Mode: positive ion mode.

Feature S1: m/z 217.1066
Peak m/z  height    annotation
83.0497   15.0      C5H7O+
85.0652   4.1       C5H9O+
89.0601   10.6      C4H9O2+
101.0601  14.5      C5H9O2+
111.0443  57.0      C6H7O2+
127.0753  5.4       C7H11O2+ (C3H6O3 lost)
129.0546  27.4      C6H9O3+ (C4H8O2 lost)
155.0701  100.0
156.0756  10.7
173.0807  87.5      C8H13O4+ (C2H4O lost)
174.0843  9.2
194.9433  29.5
199.0963  10.3      C10H15O4+ (H2O lost)
217.1064  98.7      precursor
Annotation?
Ion formula C10H17O5+; adduct and structure open. RT 2.0 min.

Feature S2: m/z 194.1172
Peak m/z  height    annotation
89.0602   8.3
107.0505  2.9       C7H7O+ (C4H9NO lost)
109.9601  3.6
117.9991  2.0
133.0875  2.5
135.0440  50.0      C8H7O2+ (C3H9N lost)
136.0475  4.4
141.9720  3.0
142.9791  3.2
149.0707  3.4
150.0272  2.3
170.9754  6.5
172.9544  2.2
194.1175  100.0     precursor
Which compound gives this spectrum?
Ion formula C11H16NO2+; adduct and structure open. RT 1.9 min.

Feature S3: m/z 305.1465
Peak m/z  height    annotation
101.0609  0.8       C5H9O2+
116.0609  0.7
145.0753  7.5
153.1748  0.8
189.0658  1.1
208.0607  1.1       C10H10NO4+ (C4H12NNa lost)
215.9037  0.9
253.8824  1.9
263.9064  1.7
305.1465  100.0     precursor
What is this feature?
Ion C14H22N2NaO4+, likely [M+Na]+ of C14H22N2O4; structure open. Class: Benzene and substituted derivatives. This ion alone may not settle the call. RT 1.8 min.

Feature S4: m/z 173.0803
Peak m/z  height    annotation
83.0496   15.9      C5H7O+ (C3H6O3 lost)
90.9037   8.1
101.0600  23.6      C5H9O2+ (C3H4O2 lost)
111.0443  40.0      C6H7O2+ (C2H6O2 lost)
122.0193  18.8
129.0546  31.3      C6H9O3+ (C2H4O lost)
130.9668  7.9
131.9299  8.1
148.9768  19.1
149.9403  27.8
150.0141  27.6
151.9395  10.8
155.0702  42.3
173.0803  100.0     precursor
What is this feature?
Ion formula C8H13O4+; adduct and structure open. RT 1.8 min.
Structure candidates, most likely first: 0.42 1,4-dioxecane-5,10-dione, O=C1CCCCC(=O)OCCO1 as [M+H]+; 0.06 6-(2-hydroxyethoxy)-6-oxohexanoic acid, O=C(O)CCCCC(=O)OCCO as [M+H-H2O]+; 0.52 none of these

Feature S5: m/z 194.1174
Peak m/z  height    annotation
89.0602   7.4
99.9880   1.0
107.0493  3.0       C7H7O+ (C4H9NO lost)
109.9600  2.4
117.9988  1.5
133.0872  1.8
135.0441  47.9      C8H7O2+ (C3H9N lost)
136.0474  5.9
138.0661  5.0
141.9702  3.0
142.9801  3.0
170.9732  5.8
172.9543  2.2
194.1175  100.0     precursor
Annotation?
Ion formula C11H16NO2+; adduct and structure open. RT 1.8 min.

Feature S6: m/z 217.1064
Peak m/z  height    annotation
83.0496   15.1      C5H7O+
85.0653   3.3
89.0601   11.5      C4H9O2+
101.0600  15.1      C5H9O2+
111.0443  71.4      C6H7O2+
112.0475  5.2
127.0754  4.6       C7H11O2+ (C3H6O3 lost)
129.0546  14.3      C6H9O3+ (C4H8O2 lost)
155.0701  100.0
156.0734  11.1
173.0807  97.3      C8H13O4+ (C2H4O lost)
174.0840  11.0
199.0962  11.4      C10H15O4+ (H2O lost)
217.1068  76.8      precursor
Annotation?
Ion formula C10H17O5+; adduct and structure open. RT 2.4 min.

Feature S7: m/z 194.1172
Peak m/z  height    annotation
89.0601   7.4
99.9883   1.9
107.0495  3.8       C7H7O+ (C4H9NO lost)
109.9600  3.8
113.9651  1.7
133.0874  1.9
135.0440  51.0      C8H7O2+ (C3H9N lost)
136.0475  5.5
141.9718  2.2
142.9779  3.9
149.0728  2.0
170.9731  5.4
172.9549  1.9
194.1174  100.0     precursor
What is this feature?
Ion formula C11H16NO2+; adduct and structure open. RT 2.2 min.

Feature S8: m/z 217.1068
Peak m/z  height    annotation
83.0497   15.2      C5H7O+
89.0602   10.0      C4H9O2+
101.0600  15.3      C5H9O2+
111.0443  58.3      C6H7O2+
112.0476  4.9
127.0754  5.7       C7H11O2+ (C3H6O3 lost)
129.0546  25.9      C6H9O3+ (C4H8O2 lost)
155.0701  100.0
156.0734  11.6
173.0807  88.6      C8H13O4+ (C2H4O lost)
174.0840  9.3
194.9432  8.2
199.0965  8.6       C10H15O4+ (H2O lost)
217.1066  82.9      precursor
What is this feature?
Ion formula C10H17O5+; adduct and structure open. RT 1.9 min.

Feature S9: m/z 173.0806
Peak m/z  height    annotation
83.0497   20.5      C5H7O+ (C3H6O3 lost)
90.9037   10.0
101.0600  22.6      C5H9O2+ (C3H4O2 lost)
111.0443  39.6      C6H7O2+ (C2H6O2 lost)
122.0193  20.0
129.0547  27.9      C6H9O3+ (C2H4O lost)
130.9662  7.5
131.9313  7.1
148.9769  17.1
149.9403  28.9
150.0140  32.3
151.9373  9.8
155.0701  50.0
173.0804  100.0     precursor
Which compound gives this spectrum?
Ion formula C8H13O4+; adduct and structure open. May be an in-source fragment. RT 2.1 min.

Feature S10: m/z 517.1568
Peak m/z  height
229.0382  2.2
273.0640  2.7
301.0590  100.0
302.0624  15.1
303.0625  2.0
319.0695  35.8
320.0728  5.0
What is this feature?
Unassigned. RT 2.4 min.

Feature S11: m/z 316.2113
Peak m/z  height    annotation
81.0704   5.6       C6H9+
84.0813   2.8
102.0917  100.0     C5H12NO+
103.0949  6.1
115.0392  3.6
123.1170  22.7      C9H15+
124.1202  2.8
128.1073  3.5
316.2116  56.0      precursor
Identity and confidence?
Ion C16H30NO5+, likely [M+H]+ of C16H29NO5; structure open. Class: Fatty Acyls. RT 1.8 min.
Structure candidates for C16H29NO5 [M+H]+, most likely first: 0.11 COC(=O)CCC(=O)OCCN1C(C)(C)CC(O)CC1(C)C; 0.03 CC1(C)CC(OC(=O)CCCC(=O)O)CC(C)(C)N1CCO (in silico); 0.03 COC(=O)CCC(=O)OC1CC(C)(C)N(CCO)C(C)(C)C1 (in silico); 0.83 none of these

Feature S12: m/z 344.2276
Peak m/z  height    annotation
87.0452   2.0
89.0602   100.0     C4H9O2+
90.0644   6.1
107.0717  4.6       C4H11O3+
133.0859  72.9
134.0909  6.0
151.0880  4.1
177.1121  15.4      C8H17O4+
283.1740  8.8       C12H27O7+ (C2H7NO lost)
327.2009  36.7      C14H31O8+ (NH3 lost)
328.2106  6.4
What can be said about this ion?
C14H30O8, seen as [M+NH4]+; assigned to heptaethylene glycol, OCCOCCOCCOCCOCCOCCOCCO. Class: Organooxygen compounds. RT 1.8 min.
Structure candidates for C14H30O8 [M+NH4]+, most likely first: 0.96 heptaethylene glycol, OCCOCCOCCOCCOCCOCCOCCO; 0.04 none of these

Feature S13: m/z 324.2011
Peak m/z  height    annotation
87.0454   7.5       C4H7O2+
88.0770   7.6
89.0610   8.6       C4H9O2+
100.0761  100.0
101.0800  3.5
103.0404  15.2      C4H7O3+
103.0765  3.9
117.0558  8.6       C5H9O3+
131.0350  3.8
155.0717  7.2
173.0830  9.0
217.1098  8.4
224.9418  3.9
261.1369  9.8
Which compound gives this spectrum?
Ion formula C14H30NO7+; adduct and structure open. RT 2.1 min.

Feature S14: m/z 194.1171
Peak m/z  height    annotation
84.9610   1.8
89.0602   7.0
107.0494  3.2       C7H7O+ (C4H9NO lost)
109.9591  4.1
133.0876  1.9
135.0440  48.3      C8H7O2+ (C3H9N lost)
136.0476  4.2
141.9718  2.5
142.9780  3.0
149.0729  2.3
170.9729  4.9
172.9543  1.9
188.9267  2.2
194.1174  100.0     precursor
Best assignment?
Ion formula C11H16NO2+; adduct and structure open. RT 2.0 min.

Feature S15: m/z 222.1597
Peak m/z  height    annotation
75.1003   34.4
93.0703   5.7       C7H9+
100.0761  50.0      C5H10NO+
119.0494  7.4       C8H7O+
149.0709  48.1      C8H9N2O+ (C4H11N lost)
150.0746  5.8
151.0864  20.3      C8H11N2O+ (C4H9N lost)
155.9747  13.2
165.0567  8.5
177.9561  8.7
178.1219  5.7       C11H16NO+ (CH4N2 lost)
199.9987  5.4
200.9722  11.1
222.1600  100.0     precursor
Which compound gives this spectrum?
Ion C12H20N3O+, likely [M+H]+ of C12H19N3O; structure open. Class: Benzene and substituted derivatives. RT 2.0 min.
Structure candidates for C12H19N3O [M+H]+, most likely first: 0.12 3-(3-amino-4-methylphenyl)-1,1-diethylurea, CCN(CC)C(=O)Nc1ccc(C)c(N)c1; 0.11 3-(3-amino-2-methylphenyl)-1,1-diethylurea, CCN(CC)C(=O)Nc1cccc(N)c1C; 0.08 3-(5-amino-2-methylphenyl)-1,1-diethylurea, CCN(CC)C(=O)Nc1cc(N)ccc1C; 0.69 none of these

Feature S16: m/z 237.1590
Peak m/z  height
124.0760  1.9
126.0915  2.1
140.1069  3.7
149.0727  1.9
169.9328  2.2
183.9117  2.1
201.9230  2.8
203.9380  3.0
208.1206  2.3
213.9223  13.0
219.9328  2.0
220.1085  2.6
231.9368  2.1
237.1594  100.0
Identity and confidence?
Unassigned. RT 2.0 min.

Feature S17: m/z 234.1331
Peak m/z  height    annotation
89.0601   4.9       C4H9O2+
111.0443  25.4      C6H7O2+
124.0463  12.7
129.0546  6.3       C6H9O3+
146.0410  16.3
155.0468  8.8
155.0701  39.6
173.0807  56.6      C8H13O4+ (C2H7NO lost)
174.0840  5.4
199.0962  6.8       C10H15O4+ (H2O + NH3 lost)
214.0670  23.1
214.0856  5.7
217.1068  100.0     C10H17O5+ (NH3 lost)
218.1101  14.1
Best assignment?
Ion formula C10H20NO5+; adduct and structure open. RT 2.4 min.

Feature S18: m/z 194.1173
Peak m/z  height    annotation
89.0602   5.7
107.0494  3.9       C7H7O+ (C4H9NO lost)
109.9589  3.0
112.1134  1.7
133.0874  1.8
135.0440  47.0      C8H7O2+ (C3H9N lost)
136.0475  4.0
141.9721  2.3
142.9802  2.4
170.9753  5.6
172.9541  2.3
177.1020  3.9
188.9268  1.5
194.1174  100.0     precursor
Best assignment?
Ion formula C11H16NO2+; adduct and structure open. RT 1.5 min.

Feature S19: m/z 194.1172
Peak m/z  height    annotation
89.0602   8.2
107.0494  3.6       C7H7O+ (C4H9NO lost)
109.9588  4.0
113.9651  1.8
117.9990  1.8
133.0874  1.8
135.0441  47.5      C8H7O2+ (C3H9N lost)
136.0476  5.2
141.9721  2.2
142.9795  1.9
170.9730  5.5
172.9547  1.9
175.0862  3.5
194.1175  100.0     precursor
What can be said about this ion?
Ion formula C11H16NO2+; adduct and structure open. RT 2.1 min.

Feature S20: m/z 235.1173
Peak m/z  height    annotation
83.0497   12.7      C5H7O+
89.0603   8.6       C4H9O2+
101.0601  34.8      C5H9O2+
111.0443  52.2      C6H7O2+
129.0547  28.2      C6H9O3+
147.0651  10.1      C6H11O4+ (C4H8O2 lost)
155.0702  54.4
173.0808  100.0     C8H13O4+ (C2H6O2 lost)
174.0840  9.7
199.0964  5.8       C10H15O4+ (2 H2O lost)
213.9225  23.3
217.1069  52.6      C10H17O5+ (H2O lost)
218.1104  7.3
219.0763  12.2
What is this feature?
Ion C10H19O6+, likely [M+H]+ of C10H18O6; structure open. Class: Hydroxy acids and derivatives. RT 1.9 min.
Structure candidates for C10H18O6 [M+H]+, most likely first: 0.51 6-[2-(2-hydroxyethoxy)ethoxy]-6-oxohexanoic acid, O=C(O)CCCCC(=O)OCCOCCO; 0.18 bis(2-hydroxyethyl) hexanedioate, O=C(CCCCC(=O)OCCO)OCCO; 0.31 none of these

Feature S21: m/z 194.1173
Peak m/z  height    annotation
89.0602   6.0
107.0506  3.4       C7H7O+ (C4H9NO lost)
109.9601  2.6
117.9991  2.0
133.0871  1.5
135.0440  51.4      C8H7O2+ (C3H9N lost)
136.0474  5.2
141.9721  1.7
142.9782  3.7
147.9584  1.2
170.9730  5.6
172.9544  2.5
188.9274  1.7
194.1174  100.0     precursor
Annotation?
Ion formula C11H16NO2+; adduct and structure open. RT 1.6 min.

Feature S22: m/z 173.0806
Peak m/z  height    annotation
83.0497   17.9      C5H7O+ (C3H6O3 lost)
90.9046   8.3
101.0601  21.0      C5H9O2+ (C3H4O2 lost)
111.0443  39.4      C6H7O2+ (C2H6O2 lost)
122.0193  17.7
125.9611  6.4
129.0547  22.9      C6H9O3+ (C2H4O lost)
130.9666  8.4
148.9770  16.6
149.9403  27.8
150.0141  33.1
151.9375  9.0
155.0701  40.1
173.0805  100.0     precursor
Annotation?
Ion formula C8H13O4+; adduct and structure open. May be an in-source fragment. RT 2.2 min.

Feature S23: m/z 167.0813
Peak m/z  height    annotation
84.9602   73.0
102.9706  21.5
106.0654  27.9      C7H8N+ (CH3NO2 lost)
116.9664  21.2
120.9810  13.1
121.0760  6.2       C7H9N2+ (CH2O2 lost)
123.0918  41.2      C7H11N2+ (CO2 lost)
124.0759  19.6      C7H10NO+ (HNCO lost)
139.9821  16.7
143.9966  6.0
144.9610  5.4
149.0709  100.0     C8H9N2O+ (H2O lost)
150.0747  12.1
167.0814  71.3      precursor
Annotation?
Ion C8H11N2O2+, likely [M+H]+ of C8H10N2O2; structure open. RT 2.1 min.

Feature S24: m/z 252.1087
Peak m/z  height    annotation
89.0602   28.2      C4H9O2+
103.0757  40.3      C5H11O2+
133.0860  15.0
147.1013  8.1
149.0708  20.8      C8H9N2O+
166.0974  7.1       C8H12N3O+ (C2H2N2O2 lost)
173.0810  8.8       C9H9N4+ (CH5NO3 lost)
175.0501  11.4      C9H7N2O2+ (CH7N3O lost)
192.0766  100.0     C9H10N3O2+ (CH4N2O lost)
193.0823  11.0
209.1031  13.5      C9H13N4O2+ (HNCO lost)
217.1070  11.3
218.0558  25.8
235.0823  51.9      C10H11N4O3+ (NH3 lost)
What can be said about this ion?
Ion C10H14N5O3+, likely [M+H]+ of C10H13N5O3; structure open. RT 1.8 min.

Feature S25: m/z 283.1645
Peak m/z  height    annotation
117.0911  9.6       C6H13O2+
121.0762  13.0      C7H9N2+
123.0921  4.5       C7H11N2+
124.0758  5.7       C7H10NO+
135.1031  6.0       C6H15O3+
149.0709  100.0     C8H9N2O+
150.0745  8.8
163.1230  7.3       C10H15N2+
166.0740  4.5
167.0815  43.3      C8H11N2O2+
202.1101  3.8
207.1126  64.1      C11H15N2O2+ (C3H8O2 lost)
208.1160  9.8
265.1694  3.9
Which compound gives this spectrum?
Ion C14H23N2O4+, likely [M+H]+ of C14H22N2O4; structure open. Class: Benzene and substituted derivatives. RT 2.2 min.

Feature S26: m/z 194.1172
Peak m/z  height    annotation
89.0601   7.2
107.0506  2.2       C7H7O+ (C4H9NO lost)
109.9591  3.7
133.0874  2.3
135.0439  50.8      C8H7O2+ (C3H9N lost)
136.0473  4.9
138.0660  3.4
141.9719  2.0
142.9783  3.1
149.0727  2.3
170.9731  5.4
172.9551  2.0
188.9270  1.7
194.1173  100.0     precursor
Best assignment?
Ion formula C11H16NO2+; adduct and structure open. RT 1.7 min.

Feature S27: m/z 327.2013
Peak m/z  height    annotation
87.0452   3.9
89.0602   100.0     C4H9O2+
99.0451   5.8       C5H7O2+
107.0716  2.5
133.0859  57.9
134.0900  3.1
149.0726  13.3
167.0829  9.5
177.1139  13.5      C8H17O4+
207.1157  10.9
258.9359  2.5
283.1183  3.6
318.8982  3.1
327.2022  10.9      precursor
What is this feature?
C14H30O8, seen as [M+H]+; assigned to heptaethylene glycol, OCCOCCOCCOCCOCCOCCOCCO. RT 1.8 min.
Structure candidates for C14H30O8 [M+H]+, most likely first: 0.95 heptaethylene glycol, OCCOCCOCCOCCOCCOCCOCCO; 0.05 none of these

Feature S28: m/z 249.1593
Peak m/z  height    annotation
83.0861   43.4      C6H11+
84.0893   2.7
106.0664  2.2
123.0917  4.5       C7H11N2+
124.0760  2.7
149.0709  28.6      C8H9N2O+
150.0742  3.1
167.0814  100.0     C8H11N2O2+ (C6H10 lost)
168.0849  10.0
179.0837  5.3
193.0971  9.7       C10H13N2O2+ (C4H8 lost)
203.9388  2.6
226.9575  4.4
249.1594  11.2      precursor
What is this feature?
Ion C14H21N2O2+, likely [M+H]+ of C14H20N2O2; structure open. Class: Benzene and substituted derivatives. RT 2.2 min.

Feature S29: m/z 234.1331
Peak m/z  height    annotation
89.0601   4.5       C4H9O2+
101.0600  3.5
111.0443  22.7      C6H7O2+
124.0463  6.4
129.0547  5.7       C6H9O3+
146.0410  9.1
155.0468  6.9
155.0701  34.2
173.0807  50.0      C8H13O4+ (C2H7NO lost)
174.0840  5.3
199.0962  6.6       C10H15O4+ (H2O + NH3 lost)
214.0670  12.5
217.1068  100.0     C10H17O5+ (NH3 lost)
218.1101  13.6
Best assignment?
Ion formula C10H20NO5+; adduct and structure open. RT 2.5 min.

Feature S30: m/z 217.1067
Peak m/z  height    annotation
83.0496   15.2      C5H7O+
85.0653   3.2
89.0602   11.8      C4H9O2+
101.0600  14.9      C5H9O2+
111.0443  72.9      C6H7O2+
112.0475  5.7
127.0754  4.9       C7H11O2+ (C3H6O3 lost)
129.0546  14.0      C6H9O3+ (C4H8O2 lost)
155.0701  100.0
156.0735  10.5
173.0807  95.8      C8H13O4+ (C2H4O lost)
174.0840  10.3
199.0963  10.1      C10H15O4+ (H2O lost)
217.1068  73.7      precursor
Best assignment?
Ion formula C10H17O5+; adduct and structure open. RT 2.5 min.

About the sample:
Sample origin: Homo sapiens
MS platform: Q Exactive
Study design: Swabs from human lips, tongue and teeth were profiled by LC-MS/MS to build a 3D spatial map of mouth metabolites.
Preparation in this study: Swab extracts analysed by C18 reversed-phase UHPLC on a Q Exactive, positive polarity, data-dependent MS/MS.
Material: mouth swab
Method: C18 RP-UHPLC, Q Exactive, positive mode
Project: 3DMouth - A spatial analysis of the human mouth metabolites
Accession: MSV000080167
